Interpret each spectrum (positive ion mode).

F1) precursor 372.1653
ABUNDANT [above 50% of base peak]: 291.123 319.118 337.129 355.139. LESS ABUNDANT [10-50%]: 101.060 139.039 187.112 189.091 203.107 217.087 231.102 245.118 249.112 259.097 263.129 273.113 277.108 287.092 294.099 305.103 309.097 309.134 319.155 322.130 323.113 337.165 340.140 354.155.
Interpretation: Ion formula C17H26NO8+; adduct and structure open. Estimated probability 1.00. Eluted at 4.4 min.
Assigned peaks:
m/z 355.139 C17H23O8+ loss of NH3
m/z 354.155 C17H24NO7+ loss of H2O
m/z 340.140 C16H22NO7+ loss of CH4O
m/z 337.129 C17H21O7+ loss of H2O + NH3
m/z 323.113 C16H19O7+ loss of CH7NO
m/z 322.130 C16H20NO6+ loss of CH6O2
m/z 319.118 C17H19O6+ loss of 2 H2O + NH3
m/z 309.134 C16H21O6+ loss of CH5NO2
m/z 309.097 C15H17O7+ loss of C2H9NO
m/z 305.103 C16H17O6+ loss of CH9NO2
m/z 291.123 C16H19O5+ loss of CH7NO3
m/z 287.092 C16H15O5+ loss of CH11NO3
m/z 277.108 C15H17O5+ loss of C2H9NO3
m/z 273.113 C16H17O4+ loss of CH9NO4
m/z 263.129 C15H19O4+ loss of C2H7NO4
m/z 259.097 C15H15O4+ loss of C2H11NO4
m/z 249.112 C14H17O4+ loss of C3H9NO4
m/z 245.118 C15H17O3+ loss of C2H9NO5
m/z 231.102 C14H15O3+ loss of C3H11NO5
m/z 203.107 C13H15O2+ loss of C4H11NO6
m/z 189.091 C12H13O2+ loss of C5H13NO6
m/z 187.112 C13H15O+ loss of C4H11NO7
m/z 139.039 C7H7O3+
m/z 101.060 C5H9O2+

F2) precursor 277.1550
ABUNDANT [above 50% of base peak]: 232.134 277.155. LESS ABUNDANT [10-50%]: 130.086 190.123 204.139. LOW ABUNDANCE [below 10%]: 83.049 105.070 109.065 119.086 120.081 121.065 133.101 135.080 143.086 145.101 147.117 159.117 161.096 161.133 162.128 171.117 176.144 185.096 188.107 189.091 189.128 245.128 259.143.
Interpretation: Ion formula C15H21N2O3+; adduct and structure open. Estimated probability 0.98. Eluted at 4.4 min.
Assigned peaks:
m/z 277.155 C15H21N2O3+ precursor
m/z 245.128 C14H17N2O2+ loss of CH4O
m/z 232.134 C14H18NO2+ loss of CH3NO
m/z 204.139 C13H18NO+ loss of C2H3NO2
m/z 190.123 C12H16NO+ loss of C3H5NO2
m/z 189.128 C13H17O+ loss of C2H4N2O2
m/z 189.091 C12H13O2+ loss of C3H8N2O
m/z 176.144 C12H18N+ loss of C3H3NO3
m/z 171.117 C13H15+ loss of C2H6N2O3
m/z 162.128 C11H16N+ loss of C4H5NO3
m/z 161.133 C12H17+ loss of C3H4N2O3
m/z 161.096 C11H13O+ loss of C4H8N2O2
m/z 159.117 C12H15+ loss of C3H6N2O3
m/z 147.117 C11H15+ loss of C4H6N2O3
m/z 145.101 C11H13+ loss of C4H8N2O3
m/z 143.086 C11H11+ loss of C4H10N2O3
m/z 133.101 C10H13+ loss of C5H8N2O3
m/z 130.086 C6H12NO2+ loss of C9H9NO
m/z 121.065 C8H9O+ loss of C7H12N2O2
m/z 120.081 C8H10N+ loss of C7H11NO3
m/z 109.065 C7H9O+ loss of C8H12N2O2
m/z 105.070 C8H9+ loss of C7H12N2O3
m/z 83.049 C5H7O+ loss of C10H14N2O2

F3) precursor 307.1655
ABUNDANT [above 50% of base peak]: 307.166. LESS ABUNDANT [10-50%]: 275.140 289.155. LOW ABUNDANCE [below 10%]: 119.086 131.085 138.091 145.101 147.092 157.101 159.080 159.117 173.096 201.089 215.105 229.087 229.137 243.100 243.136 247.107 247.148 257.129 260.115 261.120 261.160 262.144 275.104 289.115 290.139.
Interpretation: C16H23N2O4+; most likely C16H22N2O4 as [M+H]+. No structure assigned. Estimated probability 0.73. Eluted at 4.4 min.
Assigned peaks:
m/z 307.166 C16H23N2O4+ precursor
m/z 290.139 C16H20NO4+ loss of NH3
m/z 289.155 C16H21N2O3+ loss of H2O
m/z 275.140 C15H19N2O3+ loss of CH4O
m/z 262.144 C15H20NO3+ loss of CH3NO
m/z 261.160 C15H21N2O2+ loss of CH2O2
m/z 257.129 C15H17N2O2+ loss of CH6O2
m/z 229.087 C14H13O3+ loss of C2H10N2O
m/z 173.096 C12H13O+ loss of C4H10N2O3
m/z 159.117 C12H15+ loss of C4H8N2O4
m/z 159.080 C11H11O+ loss of C5H12N2O3
m/z 157.101 C12H13+ loss of C4H10N2O4
m/z 147.092 C9H11N2+ loss of C7H12O4
m/z 145.101 C11H13+ loss of C5H10N2O4
m/z 138.091 C8H12NO+ loss of C8H11NO3
m/z 131.085 C10H11+ loss of C6H12N2O4
m/z 119.086 C9H11+ loss of C7H12N2O4

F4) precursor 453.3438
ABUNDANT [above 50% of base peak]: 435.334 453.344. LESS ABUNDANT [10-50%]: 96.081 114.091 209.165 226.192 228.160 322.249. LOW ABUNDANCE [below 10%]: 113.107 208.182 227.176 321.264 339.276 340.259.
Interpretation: Ion formula C24H45N4O4+; adduct and structure open. Likely class: Lactams. Estimated probability 0.99. Eluted at 4.5 min.
Assigned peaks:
m/z 453.344 C24H45N4O4+ precursor
m/z 435.334 C24H43N4O3+ loss of H2O
m/z 340.259 C18H34N3O3+ loss of C6H11NO
m/z 339.276 C18H35N4O2+ loss of C6H10O2
m/z 322.249 C18H32N3O2+ loss of C6H13NO2
m/z 228.160 C12H22NO3+
m/z 227.176 C12H23N2O2+
m/z 226.192 C12H24N3O+
m/z 209.165 C12H21N2O+
m/z 114.091 C6H12NO+
m/z 113.107 C6H13N2+
m/z 96.081 C6H10N+

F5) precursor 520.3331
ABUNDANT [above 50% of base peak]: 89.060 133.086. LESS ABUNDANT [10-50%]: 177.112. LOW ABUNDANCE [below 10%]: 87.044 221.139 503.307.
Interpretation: Formula C22H46O12, ion [M+NH4]+. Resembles undecaethylene glycol (OCCOCCOCCOCCOCCOCCOCCOCCOCCOCCOCCO) but not peak for peak; possibly an isomer. Eluted at 4.3 min.
Assigned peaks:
m/z 503.307 C22H47O12+ loss of NH3
m/z 221.139 C10H21O5+
m/z 177.112 C8H17O4+
m/z 133.086 C6H13O3+
m/z 89.060 C4H9O2+
m/z 87.044 C4H7O2+

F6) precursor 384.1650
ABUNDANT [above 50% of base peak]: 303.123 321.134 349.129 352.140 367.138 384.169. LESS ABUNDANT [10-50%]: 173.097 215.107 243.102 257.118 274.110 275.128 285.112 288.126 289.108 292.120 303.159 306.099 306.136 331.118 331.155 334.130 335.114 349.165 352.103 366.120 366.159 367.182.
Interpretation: Ion formula C18H26NO8+; adduct and structure open. Estimated probability 1.00. Eluted at 4.6 min.
Assigned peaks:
m/z 384.169 C18H26NO8+ precursor
m/z 352.140 C17H22NO7+ loss of CH4O
m/z 349.129 C18H21O7+ loss of H2O + NH3
m/z 335.114 C17H19O7+ loss of CH7NO
m/z 334.130 C17H20NO6+ loss of CH6O2
m/z 331.118 C18H19O6+ loss of 2 H2O + NH3
m/z 321.134 C17H21O6+ loss of CH5NO2
m/z 306.099 C15H16NO6+ loss of C3H10O2
m/z 303.123 C17H19O5+ loss of CH7NO3
m/z 289.108 C16H17O5+ loss of C2H9NO3
m/z 285.112 C17H17O4+ loss of CH9NO4
m/z 275.128 C16H19O4+ loss of C2H7NO4
m/z 257.118 C16H17O3+ loss of C2H9NO5
m/z 243.102 C15H15O3+ loss of C3H11NO5
m/z 215.107 C14H15O2+ loss of C4H11NO6
m/z 173.097 C12H13O+

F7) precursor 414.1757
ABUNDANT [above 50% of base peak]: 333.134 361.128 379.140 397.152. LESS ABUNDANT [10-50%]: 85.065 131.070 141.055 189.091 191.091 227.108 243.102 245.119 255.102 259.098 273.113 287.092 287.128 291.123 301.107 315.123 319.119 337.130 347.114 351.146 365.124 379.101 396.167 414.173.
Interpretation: Ion formula C19H28NO9+; adduct and structure open. Estimated probability 1.00. Eluted at 4.4 min.
Assigned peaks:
m/z 414.173 C19H28NO9+ precursor
m/z 379.140 C19H23O8+ loss of H2O + NH3
m/z 365.124 C18H21O8+ loss of CH7NO
m/z 361.128 C19H21O7+ loss of 2 H2O + NH3
m/z 347.114 C18H19O7+ loss of CH9NO2
m/z 333.134 C18H21O6+ loss of CH7NO3
m/z 319.119 C17H19O6+ loss of C2H9NO3
m/z 315.123 C18H19O5+ loss of CH9NO4
m/z 301.107 C17H17O5+ loss of C2H11NO4
m/z 291.123 C16H19O5+ loss of C3H9NO4
m/z 287.128 C17H19O4+ loss of C2H9NO5
m/z 287.092 C16H15O5+ loss of C3H13NO4
m/z 273.113 C16H17O4+ loss of C3H11NO5
m/z 255.102 C16H15O3+ loss of C3H13NO6
m/z 245.119 C15H17O3+ loss of C4H11NO6
m/z 191.091 C8H15O5+
m/z 189.091 C12H13O2+
m/z 141.055 C7H9O3+
m/z 131.070 C6H11O3+
m/z 85.065 C5H9O+

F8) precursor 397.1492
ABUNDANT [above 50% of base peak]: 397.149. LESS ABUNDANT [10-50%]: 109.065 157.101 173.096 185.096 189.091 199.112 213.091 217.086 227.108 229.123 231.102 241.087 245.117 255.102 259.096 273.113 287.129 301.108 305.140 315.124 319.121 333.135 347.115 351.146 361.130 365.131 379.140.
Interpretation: C19H25O9+; most likely C19H24O9 as [M+H]+. No structure assigned. Estimated probability 0.92. Eluted at 4.6 min.
Assigned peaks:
m/z 397.149 C19H25O9+ precursor
m/z 379.140 C19H23O8+ loss of H2O
m/z 361.130 C19H21O7+ loss of 2 H2O
m/z 333.135 C18H21O6+ loss of CH2O2 + H2O
m/z 315.124 C18H19O5+ loss of CH6O4
m/z 301.108 C17H17O5+ loss of C2H8O4
m/z 287.129 C17H19O4+ loss of C2H6O5
m/z 273.113 C16H17O4+ loss of C3H8O5
m/z 255.102 C16H15O3+ loss of C3H10O6
m/z 245.117 C15H17O3+ loss of C4H8O6
m/z 231.102 C14H15O3+ loss of C5H10O6
m/z 229.123 C15H17O2+ loss of C4H8O7
m/z 227.108 C15H15O2+ loss of C4H10O7
m/z 217.086 C13H13O3+ loss of C6H12O6
m/z 213.091 C14H13O2+ loss of C5H12O7
m/z 199.112 C14H15O+ loss of C5H10O8
m/z 189.091 C12H13O2+
m/z 185.096 C13H13O+
m/z 173.096 C12H13O+
m/z 157.101 C12H13+
m/z 109.065 C7H9O+

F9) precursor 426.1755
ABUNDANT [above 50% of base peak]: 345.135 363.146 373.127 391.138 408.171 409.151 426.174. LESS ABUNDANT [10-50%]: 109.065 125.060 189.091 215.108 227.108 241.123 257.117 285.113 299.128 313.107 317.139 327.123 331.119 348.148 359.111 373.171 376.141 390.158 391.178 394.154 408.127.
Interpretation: C20H28NO9+; most likely C20H24O9 as [M+NH4]+. No structure assigned. Estimated probability 0.92. Eluted at 4.6 min.
Assigned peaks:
m/z 426.174 C20H28NO9+ precursor
m/z 409.151 C20H25O9+ loss of NH3
m/z 391.138 C20H23O8+ loss of H2O + NH3
m/z 345.135 C19H21O6+ loss of CH7NO3
m/z 331.119 C18H19O6+ loss of C2H9NO3
m/z 327.123 C19H19O5+ loss of CH9NO4
m/z 317.139 C18H21O5+ loss of C2H7NO4
m/z 313.107 C18H17O5+ loss of C2H11NO4
m/z 299.128 C18H19O4+ loss of C2H9NO5
m/z 285.113 C17H17O4+ loss of C3H11NO5
m/z 257.117 C16H17O3+ loss of C4H11NO6
m/z 241.123 C16H17O2+ loss of C4H11NO7
m/z 227.108 C15H15O2+ loss of C5H13NO7
m/z 215.108 C14H15O2+
m/z 189.091 C12H13O2+
m/z 125.060 C7H9O2+
m/z 109.065 C7H9O+

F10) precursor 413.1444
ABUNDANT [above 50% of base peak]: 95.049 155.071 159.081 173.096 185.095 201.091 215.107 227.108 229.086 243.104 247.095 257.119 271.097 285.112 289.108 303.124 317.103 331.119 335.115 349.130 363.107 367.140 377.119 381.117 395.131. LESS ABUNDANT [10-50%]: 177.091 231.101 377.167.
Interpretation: C19H25O10+; most likely C19H24O10 as [M+H]+. No structure assigned. Estimated probability 0.93. Eluted at 4.4 min.
Assigned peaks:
m/z 381.117 C18H21O9+ loss of CH4O
m/z 367.140 C18H23O8+ loss of CH2O2
m/z 363.107 C18H19O8+ loss of CH6O2
m/z 331.119 C18H19O6+ loss of CH6O4
m/z 317.103 C17H17O6+ loss of C2H8O4
m/z 303.124 C17H19O5+ loss of C2H6O5
m/z 289.108 C16H17O5+ loss of C3H8O5
m/z 285.112 C17H17O4+ loss of C2H8O6
m/z 271.097 C16H15O4+ loss of C3H10O6
m/z 257.119 C16H17O3+ loss of C3H8O7
m/z 231.101 C14H15O3+ loss of C5H10O7
m/z 229.086 C14H13O3+ loss of C5H12O7
m/z 227.108 C15H15O2+ loss of C4H10O8
m/z 215.107 C14H15O2+ loss of C5H10O8
m/z 201.091 C13H13O2+
m/z 185.095 C13H13O+
m/z 177.091 C11H13O2+
m/z 173.096 C12H13O+
m/z 159.081 C11H11O+
m/z 155.071 C8H11O3+
m/z 95.049 C6H7O+

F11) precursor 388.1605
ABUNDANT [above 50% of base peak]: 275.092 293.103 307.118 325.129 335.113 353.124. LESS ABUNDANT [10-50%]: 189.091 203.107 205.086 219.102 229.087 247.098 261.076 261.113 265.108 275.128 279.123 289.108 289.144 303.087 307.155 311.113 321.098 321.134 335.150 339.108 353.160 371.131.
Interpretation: C17H26NO9+; most likely C17H22O9 as [M+NH4]+. No structure assigned. Likely class: Prenol lipids. Estimated probability 0.98. Eluted at 4.5 min.
Assigned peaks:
m/z 353.124 C17H21O8+ loss of H2O + NH3
m/z 339.108 C16H19O8+ loss of CH7NO
m/z 335.113 C17H19O7+ loss of 2 H2O + NH3
m/z 325.129 C16H21O7+ loss of CH5NO2
m/z 321.098 C16H17O7+ loss of CH9NO2
m/z 311.113 C15H19O7+ loss of C2H7NO2
m/z 307.118 C16H19O6+ loss of CH7NO3
m/z 303.087 C16H15O6+ loss of CH11NO3
m/z 293.103 C15H17O6+ loss of C2H9NO3
m/z 289.108 C16H17O5+ loss of CH9NO4
m/z 279.123 C15H19O5+ loss of C2H7NO4
m/z 275.128 C16H19O4+ loss of CH7NO5
m/z 275.092 C15H15O5+ loss of C2H11NO4
m/z 265.108 C14H17O5+ loss of C3H9NO4
m/z 261.113 C15H17O4+ loss of C2H9NO5
m/z 261.076 C14H13O5+ loss of C3H13NO4
m/z 247.098 C14H15O4+ loss of C3H11NO5
m/z 229.087 C14H13O3+ loss of C3H13NO6
m/z 219.102 C13H15O3+ loss of C4H11NO6
m/z 205.086 C12H13O3+ loss of C5H13NO6
m/z 203.107 C13H15O2+ loss of C4H11NO7
m/z 189.091 C12H13O2+ loss of C5H13NO7

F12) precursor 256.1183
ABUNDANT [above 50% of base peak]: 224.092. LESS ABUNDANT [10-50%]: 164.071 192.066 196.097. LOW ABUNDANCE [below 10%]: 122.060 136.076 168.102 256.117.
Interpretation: C12H18NO5+; most likely C12H17NO5 as [M+H]+. No structure assigned. Estimated probability 0.94. Eluted at 4.7 min.
Assigned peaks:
m/z 256.117 C12H18NO5+ precursor
m/z 224.092 C11H14NO4+ loss of CH4O
m/z 196.097 C10H14NO3+ loss of C2H4O2
m/z 192.066 C10H10NO3+ loss of C2H8O2
m/z 164.071 C9H10NO2+ loss of C3H8O3
m/z 136.076 C8H10NO+ loss of C4H8O4
Possible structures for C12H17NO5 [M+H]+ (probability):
COC(=O)CCC1(C)C=C(CC(=O)OC)NC1=O: 8%
COC(=O)C=C1CNC(=O)C1(C)CCC(=O)OC: 6%
COC(=O)CCC1C(=O)NC2(C)OC(=O)CC12C: 4%
none of these: 82%

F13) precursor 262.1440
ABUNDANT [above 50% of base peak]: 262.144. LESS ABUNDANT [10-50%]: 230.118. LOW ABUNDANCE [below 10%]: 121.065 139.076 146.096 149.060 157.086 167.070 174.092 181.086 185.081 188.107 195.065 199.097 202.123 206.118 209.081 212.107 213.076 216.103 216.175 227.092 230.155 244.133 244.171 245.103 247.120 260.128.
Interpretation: Ion formula C15H20NO3+; adduct and structure open. Estimated probability 0.99. Eluted at 4.4 min.
Assigned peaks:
m/z 262.144 C15H20NO3+ precursor
m/z 244.133 C15H18NO2+ loss of H2O
m/z 230.118 C14H16NO2+ loss of CH4O
m/z 212.107 C14H14NO+ loss of CH6O2
m/z 206.118 C12H16NO2+ loss of C3H4O
m/z 202.123 C13H16NO+ loss of C2H4O2
m/z 188.107 C12H14NO+ loss of C3H6O2
m/z 181.086 C10H13O3+ loss of C5H7N
m/z 167.070 C9H11O3+ loss of C6H9N
m/z 157.086 C8H13O3+ loss of C7H7N
m/z 146.096 C10H12N+ loss of C5H8O3
m/z 139.076 C8H11O2+ loss of C7H9NO
m/z 121.065 C8H9O+ loss of C7H11NO2

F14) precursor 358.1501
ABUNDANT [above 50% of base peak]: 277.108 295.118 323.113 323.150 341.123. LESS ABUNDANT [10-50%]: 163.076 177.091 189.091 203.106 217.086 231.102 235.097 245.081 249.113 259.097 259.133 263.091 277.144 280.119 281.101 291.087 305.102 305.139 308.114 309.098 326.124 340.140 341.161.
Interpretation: Ion formula C16H24NO8+; adduct and structure open. Estimated probability 1.00. Eluted at 4.4 min.
Assigned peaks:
m/z 341.123 C16H21O8+ loss of NH3
m/z 340.140 C16H22NO7+ loss of H2O
m/z 326.124 C15H20NO7+ loss of CH4O
m/z 323.113 C16H19O7+ loss of H2O + NH3
m/z 309.098 C15H17O7+ loss of CH7NO
m/z 308.114 C15H18NO6+ loss of CH6O2
m/z 305.102 C16H17O6+ loss of 2 H2O + NH3
m/z 295.118 C15H19O6+ loss of CH5NO2
m/z 291.087 C15H15O6+ loss of CH9NO2
m/z 280.119 C14H18NO5+ loss of C2H6O3
m/z 277.108 C15H17O5+ loss of CH7NO3
m/z 263.091 C14H15O5+ loss of C2H9NO3
m/z 259.097 C15H15O4+ loss of CH9NO4
m/z 249.113 C14H17O4+ loss of C2H7NO4
m/z 245.081 C14H13O4+ loss of C2H11NO4
m/z 235.097 C13H15O4+ loss of C3H9NO4
m/z 231.102 C14H15O3+ loss of C2H9NO5
m/z 217.086 C13H13O3+ loss of C3H11NO5
m/z 203.106 C13H15O2+ loss of C3H9NO6
m/z 189.091 C12H13O2+ loss of C4H11NO6
m/z 177.091 C11H13O2+ loss of C5H11NO6
m/z 163.076 C10H11O2+ loss of C6H13NO6

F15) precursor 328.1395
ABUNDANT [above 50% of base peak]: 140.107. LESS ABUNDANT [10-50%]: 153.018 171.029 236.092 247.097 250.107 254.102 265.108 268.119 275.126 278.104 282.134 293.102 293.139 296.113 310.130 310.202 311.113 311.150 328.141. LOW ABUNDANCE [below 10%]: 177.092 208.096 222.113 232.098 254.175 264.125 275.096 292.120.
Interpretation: Ion formula C15H22NO7+; adduct and structure open. Estimated probability 1.00. Eluted at 4.3 min.
Assigned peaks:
m/z 328.141 C15H22NO7+ precursor
m/z 311.113 C15H19O7+ loss of NH3
m/z 310.130 C15H20NO6+ loss of H2O
m/z 296.113 C14H18NO6+ loss of CH4O
m/z 293.102 C15H17O6+ loss of H2O + NH3
m/z 282.134 C14H20NO5+ loss of CH2O2
m/z 278.104 C14H16NO5+ loss of CH6O2
m/z 268.119 C13H18NO5+ loss of C2H4O2
m/z 265.108 C14H17O5+ loss of CH5NO2
m/z 254.102 C12H16NO5+ loss of C3H6O2
m/z 250.107 C13H16NO4+ loss of C2H6O3
m/z 247.097 C14H15O4+ loss of CH7NO3
m/z 236.092 C12H14NO4+ loss of C3H8O3
m/z 222.113 C12H16NO3+ loss of C3H6O4
m/z 177.092 C11H13O2+ loss of C4H9NO5
m/z 171.029 C7H7O5+ loss of C8H15NO2
m/z 153.018 C7H5O4+ loss of C8H17NO3
m/z 140.107 C8H14NO+ loss of C7H8O6

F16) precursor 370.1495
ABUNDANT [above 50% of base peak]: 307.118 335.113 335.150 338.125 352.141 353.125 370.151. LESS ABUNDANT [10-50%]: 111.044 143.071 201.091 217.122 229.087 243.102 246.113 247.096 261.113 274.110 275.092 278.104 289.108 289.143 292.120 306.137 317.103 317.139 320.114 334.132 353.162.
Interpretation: Ion formula C17H24NO8+; adduct and structure open. Estimated probability 0.99. Eluted at 4.3 min.
Assigned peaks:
m/z 370.151 C17H24NO8+ precursor
m/z 353.125 C17H21O8+ loss of NH3
m/z 338.125 C16H20NO7+ loss of CH4O
m/z 335.113 C17H19O7+ loss of H2O + NH3
m/z 320.114 C16H18NO6+ loss of CH6O2
m/z 317.103 C17H17O6+ loss of 2 H2O + NH3
m/z 307.118 C16H19O6+ loss of CH5NO2
m/z 289.108 C16H17O5+ loss of CH7NO3
m/z 275.092 C15H15O5+ loss of C2H9NO3
m/z 261.113 C15H17O4+ loss of C2H7NO4
m/z 247.096 C14H15O4+ loss of C3H9NO4
m/z 246.113 C14H16NO3+ loss of C3H8O5
m/z 243.102 C15H15O3+ loss of C2H9NO5
m/z 229.087 C14H13O3+ loss of C3H11NO5
m/z 217.122 C14H17O2+ loss of C3H7NO6
m/z 201.091 C13H13O2+ loss of C4H11NO6
m/z 143.071 C7H11O3+
m/z 111.044 C6H7O2+

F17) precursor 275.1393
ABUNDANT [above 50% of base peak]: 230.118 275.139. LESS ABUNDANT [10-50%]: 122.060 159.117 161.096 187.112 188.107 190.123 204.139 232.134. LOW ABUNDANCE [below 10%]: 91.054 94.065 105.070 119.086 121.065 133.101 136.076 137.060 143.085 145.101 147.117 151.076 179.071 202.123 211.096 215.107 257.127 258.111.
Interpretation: Ion formula C15H19N2O3+; adduct and structure open. Estimated probability 1.00. Eluted at 4.3 min.
Assigned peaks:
m/z 275.139 C15H19N2O3+ precursor
m/z 232.134 C14H18NO2+ loss of HNCO
m/z 230.118 C14H16NO2+ loss of CH3NO
m/z 215.107 C14H15O2+ loss of CH4N2O
m/z 204.139 C13H18NO+ loss of C2HNO2
m/z 202.123 C13H16NO+ loss of C2H3NO2
m/z 190.123 C12H16NO+ loss of C3H3NO2
m/z 188.107 C12H14NO+ loss of C3H5NO2
m/z 187.112 C13H15O+ loss of C2H4N2O2
m/z 179.071 C10H11O3+ loss of C5H8N2
m/z 161.096 C11H13O+ loss of C4H6N2O2
m/z 159.117 C12H15+ loss of C3H4N2O3
m/z 151.076 C9H11O2+ loss of C6H8N2O
m/z 147.117 C11H15+ loss of C4H4N2O3
m/z 145.101 C11H13+ loss of C4H6N2O3
m/z 143.085 C11H11+ loss of C4H8N2O3
m/z 137.060 C8H9O2+ loss of C7H10N2O
m/z 136.076 C8H10NO+ loss of C7H9NO2
m/z 133.101 C10H13+ loss of C5H6N2O3
m/z 122.060 C7H8NO+ loss of C8H11NO2
m/z 121.065 C8H9O+ loss of C7H10N2O2
m/z 119.086 C9H11+ loss of C6H8N2O3
m/z 105.070 C8H9+ loss of C7H10N2O3
m/z 94.065 C6H8N+ loss of C9H11NO3
m/z 91.054 C7H7+ loss of C8H12N2O3

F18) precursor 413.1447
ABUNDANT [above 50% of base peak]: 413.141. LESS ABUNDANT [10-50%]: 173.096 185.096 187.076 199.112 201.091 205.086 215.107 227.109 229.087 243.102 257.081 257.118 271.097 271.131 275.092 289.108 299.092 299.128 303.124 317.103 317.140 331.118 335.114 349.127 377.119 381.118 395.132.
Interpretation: Not annotated. Eluted at 4.8 min.

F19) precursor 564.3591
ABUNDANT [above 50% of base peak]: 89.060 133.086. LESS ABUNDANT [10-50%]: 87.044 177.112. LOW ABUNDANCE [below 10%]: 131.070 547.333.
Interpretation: Neutral formula C24H50O13 ([M+NH4]+); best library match dodecaethylene glycol, SMILES OCCOCCOCCOCCOCCOCCOCCOCCOCCOCCOCCOCCO. Eluted at 4.5 min.
Assigned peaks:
m/z 547.333 C24H51O13+ loss of NH3
m/z 177.112 C8H17O4+
m/z 133.086 C6H13O3+
m/z 131.070 C6H11O3+
m/z 89.060 C4H9O2+
m/z 87.044 C4H7O2+

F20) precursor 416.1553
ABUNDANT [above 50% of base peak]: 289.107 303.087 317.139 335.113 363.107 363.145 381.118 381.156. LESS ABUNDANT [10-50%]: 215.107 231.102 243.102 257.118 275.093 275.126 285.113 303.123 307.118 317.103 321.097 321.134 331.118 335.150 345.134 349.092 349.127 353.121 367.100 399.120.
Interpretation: C18H26NO10+; most likely C18H22O10 as [M+NH4]+. No structure assigned. Estimated probability 0.94. Eluted at 4.3 min.
Assigned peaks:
m/z 381.118 C18H21O9+ loss of H2O + NH3
m/z 363.107 C18H19O8+ loss of 2 H2O + NH3
m/z 349.092 C17H17O8+ loss of CH9NO2
m/z 335.113 C17H19O7+ loss of CH7NO3
m/z 321.134 C17H21O6+ loss of CH5NO4
m/z 321.097 C16H17O7+ loss of C2H9NO3
m/z 317.103 C17H17O6+ loss of CH9NO4
m/z 307.118 C16H19O6+ loss of C2H7NO4
m/z 303.123 C17H19O5+ loss of CH7NO5
m/z 303.087 C16H15O6+ loss of C2H11NO4
m/z 289.107 C16H17O5+ loss of C2H9NO5
m/z 285.113 C17H17O4+ loss of CH9NO6
m/z 257.118 C16H17O3+ loss of C2H9NO7
m/z 243.102 C15H15O3+ loss of C3H11NO7
m/z 231.102 C14H15O3+ loss of C4H11NO7
m/z 215.107 C14H15O2+

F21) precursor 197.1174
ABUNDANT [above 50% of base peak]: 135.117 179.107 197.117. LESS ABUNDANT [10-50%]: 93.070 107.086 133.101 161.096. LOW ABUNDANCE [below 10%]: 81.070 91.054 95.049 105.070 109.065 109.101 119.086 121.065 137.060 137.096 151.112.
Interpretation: Loliolide, C11H16O3, [M+H]+, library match (level 2). SMILES CC1(C)CC(O)CC2(C)OC(=O)C=C12. Eluted at 4.6 min.
Assigned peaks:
m/z 197.117 C11H17O3+ precursor
m/z 179.107 C11H15O2+ loss of H2O
m/z 161.096 C11H13O+ loss of 2 H2O
m/z 151.112 C10H15O+ loss of CH2O2
m/z 137.096 C9H13O+ loss of C2H4O2
m/z 137.060 C8H9O2+ loss of C3H8O
m/z 135.117 C10H15+ loss of CH2O3
m/z 133.101 C10H13+ loss of CH2O2 + H2O
m/z 121.065 C8H9O+ loss of C3H8O2
m/z 119.086 C9H11+ loss of C2H6O3
m/z 109.101 C8H13+ loss of C3H4O3
m/z 109.065 C7H9O+ loss of C4H8O2
m/z 107.086 C8H11+ loss of C3H6O3
m/z 105.070 C8H9+ loss of C3H8O3
m/z 95.049 C6H7O+ loss of C5H10O2
m/z 93.070 C7H9+ loss of C4H8O3
m/z 91.054 C7H7+ loss of C4H10O3
m/z 81.070 C6H9+ loss of C5H8O3

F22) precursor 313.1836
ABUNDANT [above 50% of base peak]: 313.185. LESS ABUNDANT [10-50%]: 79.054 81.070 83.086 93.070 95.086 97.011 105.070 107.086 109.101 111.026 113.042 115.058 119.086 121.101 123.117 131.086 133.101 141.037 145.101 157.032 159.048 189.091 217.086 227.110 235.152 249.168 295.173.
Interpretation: Tentative composition C17H29O3S+. Estimated probability 0.85. Eluted at 4.5 min.
Assigned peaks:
m/z 313.185 C17H29O3S+ precursor
m/z 295.173 C17H27O2S+ loss of H2O
m/z 249.168 C16H25S+ loss of CH2O2 + H2O
m/z 235.152 C15H23S+ loss of C2H6O3
m/z 227.110 C12H19O2S+ loss of C5H10O
m/z 159.048 C7H11O2S+ loss of C10H18O
m/z 157.032 C7H9O2S+ loss of C10H20O
m/z 145.101 C11H13+ loss of C6H16O3S
m/z 141.037 C7H9OS+ loss of C10H20O2
m/z 133.101 C10H13+ loss of C7H16O3S
m/z 131.086 C10H11+ loss of C7H18O3S
m/z 123.117 C9H15+ loss of C8H14O3S
m/z 121.101 C9H13+ loss of C8H16O3S
m/z 119.086 C9H11+ loss of C8H18O3S
m/z 115.058 C6H11S+ loss of C11H18O3
m/z 113.042 C6H9S+
m/z 111.026 C6H7S+
m/z 109.101 C8H13+
m/z 107.086 C8H11+
m/z 105.070 C8H9+
m/z 97.011 C5H5S+
m/z 95.086 C7H11+
m/z 93.070 C7H9+
m/z 83.086 C6H11+
m/z 81.070 C6H9+
m/z 79.054 C6H7+

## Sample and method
Source given for the study: environmental samples
Instrument: Q Exactive
Run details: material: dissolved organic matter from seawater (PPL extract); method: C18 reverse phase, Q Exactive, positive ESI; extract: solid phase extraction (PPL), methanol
Title: Lab ETNP 2017 and 2018
